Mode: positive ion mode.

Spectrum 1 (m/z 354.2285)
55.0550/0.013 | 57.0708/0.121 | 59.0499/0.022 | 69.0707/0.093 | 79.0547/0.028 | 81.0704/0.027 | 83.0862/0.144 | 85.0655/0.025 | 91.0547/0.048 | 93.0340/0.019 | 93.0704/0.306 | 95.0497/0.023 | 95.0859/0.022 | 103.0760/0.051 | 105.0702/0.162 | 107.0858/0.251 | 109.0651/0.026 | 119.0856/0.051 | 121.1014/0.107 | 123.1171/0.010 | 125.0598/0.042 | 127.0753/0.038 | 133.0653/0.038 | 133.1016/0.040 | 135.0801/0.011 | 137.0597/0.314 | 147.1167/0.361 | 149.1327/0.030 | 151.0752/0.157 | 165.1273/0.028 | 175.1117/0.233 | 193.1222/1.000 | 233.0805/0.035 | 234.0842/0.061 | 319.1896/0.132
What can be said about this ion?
C19H32NO5+; most likely C19H28O5 as [M+NH4]+. No structure assigned. Eluted at 255 s.
Assigned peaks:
- 319.1896 C19H27O4+ (loss of H2O + NH3)
- 193.1222 C12H17O2+
- 175.1117 C12H15O+
- 151.0752 C9H11O2+
- 147.1167 C11H15+
- 137.0597 C8H9O2+
- 125.0598 C7H9O2+
- 121.1014 C9H13+
- 119.0856 C9H11+
- 107.0858 C8H11+
- 105.0702 C8H9+
- 103.0760 C5H11O2+
- 93.0704 C7H9+
- 91.0547 C7H7+
- 83.0862 C6H11+
- 69.0707 C5H9+
- 57.0708 C4H9+

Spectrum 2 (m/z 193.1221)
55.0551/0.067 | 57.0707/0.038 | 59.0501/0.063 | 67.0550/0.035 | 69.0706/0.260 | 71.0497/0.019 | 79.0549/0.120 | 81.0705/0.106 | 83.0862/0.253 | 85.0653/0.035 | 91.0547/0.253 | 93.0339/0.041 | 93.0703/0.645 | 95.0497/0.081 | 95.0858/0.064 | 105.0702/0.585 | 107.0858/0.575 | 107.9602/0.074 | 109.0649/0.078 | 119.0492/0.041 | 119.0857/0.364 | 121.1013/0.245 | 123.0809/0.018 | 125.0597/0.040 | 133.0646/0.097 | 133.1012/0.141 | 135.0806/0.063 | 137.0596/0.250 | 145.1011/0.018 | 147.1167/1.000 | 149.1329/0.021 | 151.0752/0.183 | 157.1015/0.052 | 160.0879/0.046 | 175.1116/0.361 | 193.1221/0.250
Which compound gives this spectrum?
Ion formula C12H17O2+; adduct and structure open. Eluted at 260 s.
Assigned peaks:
- 193.1221 C12H17O2+ (precursor)
- 175.1116 C12H15O+ (loss of H2O)
- 157.1015 C12H13+ (loss of 2 H2O)
- 151.0752 C9H11O2+ (loss of C3H6)
- 147.1167 C11H15+ (loss of CH2O2)
- 137.0596 C8H9O2+ (loss of C4H8)
- 135.0806 C9H11O+ (loss of C3H6O)
- 133.1012 C10H13+ (loss of C2H4O2)
- 133.0646 C9H9O+ (loss of C3H8O)
- 125.0597 C7H9O2+ (loss of C5H8)
- 121.1013 C9H13+ (loss of C3H4O2)
- 119.0857 C9H11+ (loss of C3H6O2)
- 119.0492 C8H7O+ (loss of C4H10O)
- 109.0649 C7H9O+ (loss of C5H8O)
- 107.0858 C8H11+ (loss of C4H6O2)
- 105.0702 C8H9+ (loss of C4H8O2)
- 95.0858 C7H11+ (loss of C5H6O2)
- 95.0497 C6H7O+ (loss of C6H10O)
- 93.0703 C7H9+
- 93.0339 C6H5O+
- 91.0547 C7H7+
- 83.0862 C6H11+
- 81.0705 C6H9+
- 79.0549 C6H7+
- 69.0706 C5H9+
- 59.0501 C3H7O+
- 55.0551 C4H7+

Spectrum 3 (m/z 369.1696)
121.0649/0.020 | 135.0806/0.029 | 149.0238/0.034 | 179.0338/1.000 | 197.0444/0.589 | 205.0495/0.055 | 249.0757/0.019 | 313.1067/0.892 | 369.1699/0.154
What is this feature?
Ion formula C22H25O5+; adduct and structure open. Eluted at 264 s.
Assigned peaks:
- 369.1699 C22H25O5+ (precursor)
- 313.1067 C18H17O5+ (loss of C4H8)
- 205.0495 C11H9O4+
- 197.0444 C9H9O5+
- 179.0338 C9H7O4+

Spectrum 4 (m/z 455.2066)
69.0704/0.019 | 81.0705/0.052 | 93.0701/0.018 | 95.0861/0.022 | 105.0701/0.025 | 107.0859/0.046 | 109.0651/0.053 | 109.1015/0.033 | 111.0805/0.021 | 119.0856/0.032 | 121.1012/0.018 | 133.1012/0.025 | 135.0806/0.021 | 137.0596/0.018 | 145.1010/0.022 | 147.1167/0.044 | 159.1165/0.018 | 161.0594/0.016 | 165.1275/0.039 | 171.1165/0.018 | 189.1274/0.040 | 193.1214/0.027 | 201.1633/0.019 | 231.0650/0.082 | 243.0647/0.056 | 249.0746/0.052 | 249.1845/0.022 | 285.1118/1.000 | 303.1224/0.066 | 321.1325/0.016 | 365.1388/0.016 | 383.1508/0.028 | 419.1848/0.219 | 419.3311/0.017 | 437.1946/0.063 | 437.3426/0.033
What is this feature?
Tentative composition C26H31O7+. Eluted at 265 s.
Assigned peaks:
- 437.1946 C26H29O6+ (loss of H2O)
- 419.1848 C26H27O5+ (loss of 2 H2O)
- 303.1224 C17H19O5+
- 285.1118 C17H17O4+
- 243.0647 C14H11O4+
- 231.0650 C13H11O4+
- 147.1167 C11H15+
- 109.0651 C7H9O+
- 107.0859 C8H11+
- 81.0705 C6H9+

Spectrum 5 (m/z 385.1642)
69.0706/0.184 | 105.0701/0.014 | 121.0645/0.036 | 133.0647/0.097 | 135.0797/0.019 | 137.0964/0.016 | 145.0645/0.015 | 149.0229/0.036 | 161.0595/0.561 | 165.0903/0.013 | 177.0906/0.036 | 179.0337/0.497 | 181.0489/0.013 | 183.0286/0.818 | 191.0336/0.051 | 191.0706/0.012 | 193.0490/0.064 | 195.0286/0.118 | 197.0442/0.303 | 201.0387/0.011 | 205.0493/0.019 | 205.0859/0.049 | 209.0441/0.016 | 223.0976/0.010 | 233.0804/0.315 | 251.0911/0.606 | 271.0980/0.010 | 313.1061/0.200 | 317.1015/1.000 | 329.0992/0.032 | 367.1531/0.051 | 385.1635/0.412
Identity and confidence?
Tentative composition C22H25O6+. Eluted at 266 s.
Assigned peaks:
- 385.1635 C22H25O6+ (precursor)
- 367.1531 C22H23O5+ (loss of H2O)
- 317.1015 C17H17O6+ (loss of C5H8)
- 313.1061 C18H17O5+ (loss of C4H8O)
- 251.0911 C13H15O5+
- 233.0804 C13H13O4+
- 205.0859 C12H13O3+
- 197.0442 C9H9O5+
- 195.0286 C9H7O5+
- 193.0490 C10H9O4+
- 191.0336 C10H7O4+
- 183.0286 C8H7O5+
- 179.0337 C9H7O4+
- 161.0595 C10H9O2+
- 133.0647 C9H9O+
- 69.0706 C5H9+

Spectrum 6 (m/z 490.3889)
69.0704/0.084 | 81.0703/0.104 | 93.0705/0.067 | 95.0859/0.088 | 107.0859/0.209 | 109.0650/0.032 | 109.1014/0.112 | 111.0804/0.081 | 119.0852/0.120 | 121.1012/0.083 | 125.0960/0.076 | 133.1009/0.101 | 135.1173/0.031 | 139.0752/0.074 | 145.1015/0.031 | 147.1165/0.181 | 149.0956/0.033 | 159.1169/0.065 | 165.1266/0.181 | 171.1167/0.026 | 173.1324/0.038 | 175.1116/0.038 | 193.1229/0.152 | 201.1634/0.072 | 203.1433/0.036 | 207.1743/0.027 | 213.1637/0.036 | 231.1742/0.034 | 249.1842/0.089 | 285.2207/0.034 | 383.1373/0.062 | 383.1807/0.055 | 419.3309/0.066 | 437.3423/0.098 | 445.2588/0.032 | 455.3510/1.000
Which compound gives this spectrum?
C30H52NO4+; most likely C30H48O4 as [M+NH4]+. No structure assigned. Eluted at 266 s.
Assigned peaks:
- 455.3510 C30H47O3+ (loss of H2O + NH3)
- 437.3423 C30H45O2+ (loss of 2 H2O + NH3)
- 419.3309 C30H43O+ (loss of H9NO3)
- 249.1842 C16H25O2+
- 201.1634 C15H21+
- 193.1229 C12H17O2+
- 159.1169 C12H15+
- 147.1165 C11H15+
- 139.0752 C8H11O2+
- 133.1009 C10H13+
- 125.0960 C8H13O+
- 121.1012 C9H13+
- 119.0852 C9H11+
- 111.0804 C7H11O+
- 109.1014 C8H13+
- 107.0859 C8H11+
- 95.0859 C7H11+
- 93.0705 C7H9+
- 81.0703 C6H9+
- 69.0704 C5H9+

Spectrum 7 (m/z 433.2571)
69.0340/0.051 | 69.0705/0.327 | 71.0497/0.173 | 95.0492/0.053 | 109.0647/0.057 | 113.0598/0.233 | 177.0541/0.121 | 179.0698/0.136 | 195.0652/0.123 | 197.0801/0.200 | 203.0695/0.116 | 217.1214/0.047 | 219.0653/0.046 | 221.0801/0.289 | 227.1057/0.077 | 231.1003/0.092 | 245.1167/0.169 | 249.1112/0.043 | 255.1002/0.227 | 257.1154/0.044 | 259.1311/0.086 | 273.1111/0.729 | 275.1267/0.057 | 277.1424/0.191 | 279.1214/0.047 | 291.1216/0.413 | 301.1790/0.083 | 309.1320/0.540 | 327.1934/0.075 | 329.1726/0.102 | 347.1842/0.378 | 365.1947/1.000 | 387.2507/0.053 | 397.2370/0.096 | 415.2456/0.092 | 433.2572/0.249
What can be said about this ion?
C25H37O6+; most likely C25H36O6 as [M+H]+. No structure assigned. Eluted at 267 s.
Assigned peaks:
- 433.2572 C25H37O6+ (precursor)
- 397.2370 C25H33O4+ (loss of 2 H2O)
- 365.1947 C20H29O6+ (loss of C5H8)
- 347.1842 C20H27O5+ (loss of C5H10O)
- 301.1790 C19H25O3+
- 245.1167 C15H17O3+
- 221.0801 C12H13O4+
- 219.0653 C12H11O4+
- 195.0652 C10H11O4+
- 179.0698 C10H11O3+
- 177.0541 C10H9O3+
- 113.0598 C6H9O2+
- 109.0647 C7H9O+
- 95.0492 C6H7O+
- 71.0497 C4H7O+
- 69.0705 C5H9+
- 69.0340 C4H5O+

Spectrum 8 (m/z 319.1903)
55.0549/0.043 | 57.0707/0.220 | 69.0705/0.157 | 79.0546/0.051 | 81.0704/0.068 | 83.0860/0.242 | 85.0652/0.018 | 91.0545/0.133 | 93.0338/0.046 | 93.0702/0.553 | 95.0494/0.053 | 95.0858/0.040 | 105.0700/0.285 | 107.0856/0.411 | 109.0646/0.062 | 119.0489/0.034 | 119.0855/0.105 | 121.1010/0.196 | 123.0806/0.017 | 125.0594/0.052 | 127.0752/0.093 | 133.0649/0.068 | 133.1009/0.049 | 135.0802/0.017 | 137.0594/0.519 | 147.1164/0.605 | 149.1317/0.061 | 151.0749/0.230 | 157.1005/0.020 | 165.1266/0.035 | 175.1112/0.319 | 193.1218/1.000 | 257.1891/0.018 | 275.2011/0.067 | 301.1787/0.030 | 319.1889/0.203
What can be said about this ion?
Ion formula C19H27O4+; adduct and structure open. Eluted at 268 s.
Assigned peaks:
- 319.1889 C19H27O4+ (precursor)
- 275.2011 C18H27O2+ (loss of CO2)
- 193.1218 C12H17O2+
- 175.1112 C12H15O+
- 151.0749 C9H11O2+
- 147.1164 C11H15+
- 137.0594 C8H9O2+
- 133.1009 C10H13+
- 133.0649 C9H9O+
- 127.0752 C7H11O2+
- 125.0594 C7H9O2+
- 121.1010 C9H13+
- 119.0855 C9H11+
- 109.0646 C7H9O+
- 107.0856 C8H11+
- 105.0700 C8H9+
- 95.0494 C6H7O+
- 93.0702 C7H9+
- 93.0338 C6H5O+
- 91.0545 C7H7+
- 83.0860 C6H11+
- 81.0704 C6H9+
- 79.0546 C6H7+
- 69.0705 C5H9+
- 57.0707 C4H9+
- 55.0549 C4H7+

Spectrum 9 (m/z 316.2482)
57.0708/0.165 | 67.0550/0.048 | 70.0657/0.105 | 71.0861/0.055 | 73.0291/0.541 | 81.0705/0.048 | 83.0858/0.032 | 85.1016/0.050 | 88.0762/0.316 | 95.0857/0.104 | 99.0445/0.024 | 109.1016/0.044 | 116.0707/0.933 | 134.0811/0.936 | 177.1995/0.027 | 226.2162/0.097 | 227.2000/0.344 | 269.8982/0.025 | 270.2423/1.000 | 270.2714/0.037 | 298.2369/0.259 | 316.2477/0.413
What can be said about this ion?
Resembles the [M+H]+ spectrum of Lauryl diethanolamide (CCCCCCCCCCCC(=O)N(CCO)CCO, m/z 288.2533); the precursor differs by +CO. 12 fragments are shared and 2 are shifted. So [M+H]+ of C17H33NO4. Treat the relationship as a lead only. Eluted at 272 s.
Assigned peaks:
- 316.2477 C17H34NO4+ (precursor)
- 298.2369 C17H32NO3+ (loss of H2O)
- 270.2423 C16H32NO2+ (loss of CH2O2)
- 227.2000 C14H27O2+ (loss of C3H7NO2)
- 226.2162 C14H28NO+ (loss of C3H6O3)
- 134.0811 C5H12NO3+
- 116.0707 C5H10NO2+
- 109.1016 C8H13+
- 95.0857 C7H11+
- 88.0762 C4H10NO+
- 85.1016 C6H13+
- 83.0858 C6H11+
- 81.0705 C6H9+
- 73.0291 C3H5O2+
- 71.0861 C5H11+
- 70.0657 C4H8N+
- 67.0550 C5H7+
- 57.0708 C4H9+

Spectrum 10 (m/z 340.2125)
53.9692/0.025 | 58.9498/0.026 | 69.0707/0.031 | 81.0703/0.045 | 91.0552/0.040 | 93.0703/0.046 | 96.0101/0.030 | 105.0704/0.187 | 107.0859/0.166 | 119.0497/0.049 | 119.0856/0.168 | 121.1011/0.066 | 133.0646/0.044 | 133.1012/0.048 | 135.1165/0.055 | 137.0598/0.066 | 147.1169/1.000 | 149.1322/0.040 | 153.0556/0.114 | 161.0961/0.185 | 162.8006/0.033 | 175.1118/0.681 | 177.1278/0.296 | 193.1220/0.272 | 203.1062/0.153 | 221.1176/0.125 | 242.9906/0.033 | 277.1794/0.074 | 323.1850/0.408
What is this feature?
Tentative composition C18H30NO5+. Eluted at 277 s.
Assigned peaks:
- 323.1850 C18H27O5+ (loss of NH3)
- 277.1794 C17H25O3+ (loss of CH5NO2)
- 221.1176 C13H17O3+
- 193.1220 C12H17O2+
- 177.1278 C12H17O+
- 175.1118 C12H15O+
- 161.0961 C11H13O+
- 153.0556 C8H9O3+
- 147.1169 C11H15+
- 137.0598 C8H9O2+
- 135.1165 C10H15+
- 133.1012 C10H13+
- 133.0646 C9H9O+
- 121.1011 C9H13+
- 119.0856 C9H11+
- 119.0497 C8H7O+
- 107.0859 C8H11+
- 105.0704 C8H9+
- 93.0703 C7H9+
- 91.0552 C7H7+
- 81.0703 C6H9+

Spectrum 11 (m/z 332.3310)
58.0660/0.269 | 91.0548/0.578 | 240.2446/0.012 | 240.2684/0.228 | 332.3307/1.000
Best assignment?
Benzyl-dimethyl-tetradecylammonium, CCCCCCCCCCCCCC[N+](C)(C)Cc1ccccc1 or a close isomer (C23H42N, [M]+). Eluted at 282 s.
Chance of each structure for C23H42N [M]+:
- Benzyl-dimethyl-tetradecylammonium, CCCCCCCCCCCCCC[N+](C)(C)Cc1ccccc1 (0.97)
- something else (0.03)
Assigned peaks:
- 332.3307 C23H42N+ (precursor)
- 240.2684 C16H34N+ (loss of C7H8)
- 91.0548 C7H7+
- 58.0660 C3H8N+

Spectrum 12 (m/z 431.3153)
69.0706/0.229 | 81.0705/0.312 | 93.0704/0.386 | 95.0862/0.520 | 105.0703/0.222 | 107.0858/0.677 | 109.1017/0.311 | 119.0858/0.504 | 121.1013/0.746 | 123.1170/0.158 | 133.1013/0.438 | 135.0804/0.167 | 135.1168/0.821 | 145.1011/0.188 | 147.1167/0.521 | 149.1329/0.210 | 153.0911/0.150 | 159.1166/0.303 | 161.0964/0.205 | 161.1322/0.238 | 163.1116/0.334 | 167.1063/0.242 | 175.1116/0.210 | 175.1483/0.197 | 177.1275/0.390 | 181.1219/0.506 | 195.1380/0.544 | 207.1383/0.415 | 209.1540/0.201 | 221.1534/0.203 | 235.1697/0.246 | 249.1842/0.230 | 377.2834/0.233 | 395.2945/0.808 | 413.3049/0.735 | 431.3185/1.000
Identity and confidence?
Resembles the [M+H-H2O]+ spectrum of ChenoDeoxyCholic acid (CC(CCC(=O)O)C1CCC2C3C(O)CC4CC(O)CCC4(C)C3CCC12C, m/z 375.2894); the precursor differs by +C3H4O. 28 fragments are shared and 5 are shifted. That gives C27H43O4+. The formula is firmer than the structure. Eluted at 283 s.
Assigned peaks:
- 431.3185 C27H43O4+ (precursor)
- 413.3049 C27H41O3+ (loss of H2O)
- 395.2945 C27H39O2+ (loss of 2 H2O)
- 377.2834 C27H37O+ (loss of 3 H2O)
- 209.1540 C13H21O2+
- 207.1383 C13H19O2+
- 195.1380 C12H19O2+
- 181.1219 C11H17O2+
- 177.1275 C12H17O+
- 175.1483 C13H19+
- 175.1116 C12H15O+
- 163.1116 C11H15O+
- 161.1322 C12H17+
- 161.0964 C11H13O+
- 159.1166 C12H15+
- 149.1329 C11H17+
- 147.1167 C11H15+
- 145.1011 C11H13+
- 135.1168 C10H15+
- 135.0804 C9H11O+
- 133.1013 C10H13+
- 123.1170 C9H15+
- 121.1013 C9H13+
- 119.0858 C9H11+
- 109.1017 C8H13+
- 107.0858 C8H11+
- 105.0703 C8H9+
- 95.0862 C7H11+
- 93.0704 C7H9+
- 81.0705 C6H9+
- 69.0706 C5H9+

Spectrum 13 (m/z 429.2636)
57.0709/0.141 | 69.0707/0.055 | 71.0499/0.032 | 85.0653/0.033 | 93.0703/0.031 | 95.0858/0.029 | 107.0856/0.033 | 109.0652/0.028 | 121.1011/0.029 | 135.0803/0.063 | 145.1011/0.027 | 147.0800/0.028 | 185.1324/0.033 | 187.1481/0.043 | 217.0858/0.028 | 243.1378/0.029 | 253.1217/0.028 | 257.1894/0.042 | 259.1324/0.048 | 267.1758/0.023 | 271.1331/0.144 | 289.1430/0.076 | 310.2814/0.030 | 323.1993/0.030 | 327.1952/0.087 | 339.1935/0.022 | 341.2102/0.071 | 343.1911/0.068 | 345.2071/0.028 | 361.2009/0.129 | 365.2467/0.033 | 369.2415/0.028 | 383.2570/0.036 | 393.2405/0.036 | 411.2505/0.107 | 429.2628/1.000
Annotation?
Ion formula C26H37O5+; adduct and structure open. Eluted at 287 s.
Assigned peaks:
- 429.2628 C26H37O5+ (precursor)
- 383.2570 C25H35O3+ (loss of CH2O2)
- 369.2415 C24H33O3+ (loss of C2H4O2)
- 365.2467 C25H33O2+ (loss of CH2O2 + H2O)
- 361.2009 C21H29O5+ (loss of C5H8)
- 345.2071 C21H29O4+ (loss of C5H8O)
- 343.1911 C21H27O4+ (loss of C5H10O)
- 341.2102 C22H29O3+ (loss of C4H8O2)
- 327.1952 C21H27O3+
- 289.1430 C17H21O4+
- 271.1331 C17H19O3+
- 267.1758 C19H23O+
- 259.1324 C16H19O3+
- 257.1894 C18H25O+
- 253.1217 C17H17O2+
- 243.1378 C16H19O2+
- 217.0858 C13H13O3+
- 187.1481 C14H19+
- 185.1324 C14H17+
- 147.0800 C10H11O+
- 145.1011 C11H13+
- 135.0803 C9H11O+
- 121.1011 C9H13+
- 109.0652 C7H9O+
- 107.0856 C8H11+
- 95.0858 C7H11+
- 93.0703 C7H9+
- 85.0653 C5H9O+
- 71.0499 C4H7O+
- 69.0707 C5H9+
- 57.0709 C4H9+

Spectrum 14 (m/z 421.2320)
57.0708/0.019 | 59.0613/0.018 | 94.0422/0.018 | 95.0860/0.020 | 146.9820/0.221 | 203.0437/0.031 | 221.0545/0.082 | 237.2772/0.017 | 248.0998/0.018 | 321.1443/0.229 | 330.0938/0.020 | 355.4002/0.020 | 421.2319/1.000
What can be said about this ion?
C18H39NaO7P+; most likely C18H39O7P as [M+Na]+. No structure assigned. Eluted at 291 s.
Chance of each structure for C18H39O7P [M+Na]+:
- Tri(butoxyethyl)phosphate, CCCCOCCOP(=O)(OCCOCCCC)OCCOCCCC (0.17)
- something else (0.83)
Assigned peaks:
- 421.2319 C18H39NaO7P+ (precursor)
- 321.1443 C12H27NaO6P+
- 221.0545 C6H15NaO5P+
- 203.0437 C6H13NaO4P+
- 146.9820 C2H5NaO4P+
- 95.0860 C7H11+
- 57.0708 C4H9+

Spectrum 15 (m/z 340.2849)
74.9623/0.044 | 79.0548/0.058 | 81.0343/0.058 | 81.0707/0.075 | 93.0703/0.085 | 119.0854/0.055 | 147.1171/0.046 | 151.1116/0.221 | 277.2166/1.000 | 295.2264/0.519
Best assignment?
Ion formula C20H38NO3+; adduct and structure open. Eluted at 292 s.
Chance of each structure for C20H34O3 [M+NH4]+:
- 11-(5-pentylfuran-2-yl)undecanoic acid, CCCCCc1ccc(CCCCCCCCCCC(=O)O)o1 (0.38)
- CCCc1oc(CCCCCCCCCCC(=O)O)c(C)c1C (0.05)
- ethyl 9-(5-pentylfuran-2-yl)nonanoate, CCCCCc1ccc(CCCCCCCCC(=O)OCC)o1 (0.04)
- something else (0.53)
Assigned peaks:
- 295.2264 C18H31O3+ (loss of C2H7N)
- 277.2166 C18H29O2+ (loss of C2H9NO)
- 151.1116 C10H15O+
- 147.1171 C11H15+
- 119.0854 C9H11+
- 93.0703 C7H9+
- 81.0707 C6H9+
- 81.0343 C5H5O+
- 79.0548 C6H7+

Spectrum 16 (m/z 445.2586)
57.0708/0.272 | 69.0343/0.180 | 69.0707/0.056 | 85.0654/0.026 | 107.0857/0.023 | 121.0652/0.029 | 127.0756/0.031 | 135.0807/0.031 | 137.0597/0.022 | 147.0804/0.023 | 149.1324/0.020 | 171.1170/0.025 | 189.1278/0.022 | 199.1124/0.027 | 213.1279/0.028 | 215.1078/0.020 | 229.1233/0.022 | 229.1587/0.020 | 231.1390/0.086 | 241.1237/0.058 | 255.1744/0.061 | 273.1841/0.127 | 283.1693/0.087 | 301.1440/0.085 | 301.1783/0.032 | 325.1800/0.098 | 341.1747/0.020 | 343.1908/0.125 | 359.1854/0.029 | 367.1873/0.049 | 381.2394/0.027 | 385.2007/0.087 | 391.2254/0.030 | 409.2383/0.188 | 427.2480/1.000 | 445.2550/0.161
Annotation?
Tentative composition C26H37O6+. Eluted at 298 s.
Assigned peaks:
- 445.2550 C26H37O6+ (precursor)
- 427.2480 C26H35O5+ (loss of H2O)
- 409.2383 C26H33O4+ (loss of 2 H2O)
- 385.2007 C23H29O5+ (loss of C3H8O)
- 343.1908 C21H27O4+
- 325.1800 C21H25O3+
- 301.1440 C18H21O4+
- 283.1693 C19H23O2+
- 273.1841 C18H25O2+
- 255.1744 C18H23O+
- 241.1237 C16H17O2+
- 231.1390 C15H19O2+
- 69.0707 C5H9+
- 69.0343 C4H5O+
- 57.0708 C4H9+

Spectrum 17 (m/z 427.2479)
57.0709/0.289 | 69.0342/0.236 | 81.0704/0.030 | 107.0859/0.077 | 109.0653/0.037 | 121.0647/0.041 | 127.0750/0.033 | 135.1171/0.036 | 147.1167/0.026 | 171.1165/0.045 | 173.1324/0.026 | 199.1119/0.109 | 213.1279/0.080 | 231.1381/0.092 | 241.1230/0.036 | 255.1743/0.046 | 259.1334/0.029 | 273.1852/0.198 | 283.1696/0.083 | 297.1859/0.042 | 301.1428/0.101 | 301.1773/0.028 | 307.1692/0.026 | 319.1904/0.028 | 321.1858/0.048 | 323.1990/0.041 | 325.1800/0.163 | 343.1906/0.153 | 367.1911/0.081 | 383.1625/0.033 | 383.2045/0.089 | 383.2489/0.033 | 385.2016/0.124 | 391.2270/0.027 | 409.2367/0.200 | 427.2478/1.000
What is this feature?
Tentative composition C26H35O5+. Co-elutes with scan 16, which gives this ion as a fragment: possibly formed in the source. Eluted at 299 s.
Assigned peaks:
- 427.2478 C26H35O5+ (precursor)
- 409.2367 C26H33O4+ (loss of H2O)
- 391.2270 C26H31O3+ (loss of 2 H2O)
- 385.2016 C23H29O5+ (loss of C3H6)
- 367.1911 C23H27O4+ (loss of C3H8O)
- 343.1906 C21H27O4+ (loss of C5H8O)
- 325.1800 C21H25O3+
- 321.1858 C22H25O2+
- 319.1904 C19H27O4+
- 307.1692 C21H23O2+
- 301.1428 C18H21O4+
- 297.1859 C20H25O2+
- 283.1696 C19H23O2+
- 273.1852 C18H25O2+
- 259.1334 C16H19O3+
- 255.1743 C18H23O+
- 241.1230 C16H17O2+
- 231.1381 C15H19O2+
- 213.1279 C15H17O+
- 199.1119 C14H15O+
- 173.1324 C13H17+
- 171.1165 C13H15+
- 147.1167 C11H15+
- 135.1171 C10H15+
- 127.0750 C7H11O2+
- 121.0647 C8H9O+
- 109.0653 C7H9O+
- 107.0859 C8H11+
- 81.0704 C6H9+
- 69.0342 C4H5O+
- 57.0709 C4H9+

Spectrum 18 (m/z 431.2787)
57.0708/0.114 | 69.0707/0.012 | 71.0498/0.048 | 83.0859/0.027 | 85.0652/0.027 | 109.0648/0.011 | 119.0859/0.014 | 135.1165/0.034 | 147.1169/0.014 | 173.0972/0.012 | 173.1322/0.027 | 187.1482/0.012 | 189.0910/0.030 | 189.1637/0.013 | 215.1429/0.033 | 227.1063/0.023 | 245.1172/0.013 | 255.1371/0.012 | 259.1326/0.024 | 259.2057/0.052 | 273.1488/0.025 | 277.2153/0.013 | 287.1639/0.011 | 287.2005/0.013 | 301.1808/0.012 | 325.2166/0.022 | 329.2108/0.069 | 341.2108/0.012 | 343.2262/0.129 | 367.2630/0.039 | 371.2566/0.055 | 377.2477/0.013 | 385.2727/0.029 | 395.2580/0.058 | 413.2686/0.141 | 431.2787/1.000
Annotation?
Ion formula C26H39O5+; adduct and structure open. Eluted at 300 s.
Assigned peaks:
- 431.2787 C26H39O5+ (precursor)
- 413.2686 C26H37O4+ (loss of H2O)
- 395.2580 C26H35O3+ (loss of 2 H2O)
- 385.2727 C25H37O3+ (loss of CH2O2)
- 377.2477 C26H33O2+ (loss of 3 H2O)
- 367.2630 C25H35O2+ (loss of CH2O2 + H2O)
- 343.2262 C22H31O3+ (loss of C4H8O2)
- 341.2108 C22H29O3+ (loss of C4H10O2)
- 329.2108 C21H29O3+
- 325.2166 C22H29O2+
- 301.1808 C19H25O3+
- 287.2005 C19H27O2+
- 287.1639 C18H23O3+
- 277.2153 C18H29O2+
- 273.1488 C17H21O3+
- 259.2057 C18H27O+
- 259.1326 C16H19O3+
- 245.1172 C15H17O3+
- 227.1063 C15H15O2+
- 215.1429 C15H19O+
- 189.1637 C14H21+
- 189.0910 C12H13O2+
- 187.1482 C14H19+
- 173.1322 C13H17+
- 173.0972 C12H13O+
- 147.1169 C11H15+
- 135.1165 C10H15+
- 119.0859 C9H11+
- 109.0648 C7H9O+
- 85.0652 C5H9O+
- 83.0859 C6H11+
- 71.0498 C4H7O+
- 69.0707 C5H9+
- 57.0708 C4H9+

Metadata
Organism: Mallotus paniculatus
Mass spectrometer: Q Exactive
Preparation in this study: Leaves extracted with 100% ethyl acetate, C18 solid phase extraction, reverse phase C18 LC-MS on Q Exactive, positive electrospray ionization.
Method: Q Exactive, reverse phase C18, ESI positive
Extract: ethyl acetate (100%)
Material: leaves
Study: sdiv ecometabolomics toydataset
Tags: ecometabolomics
Repository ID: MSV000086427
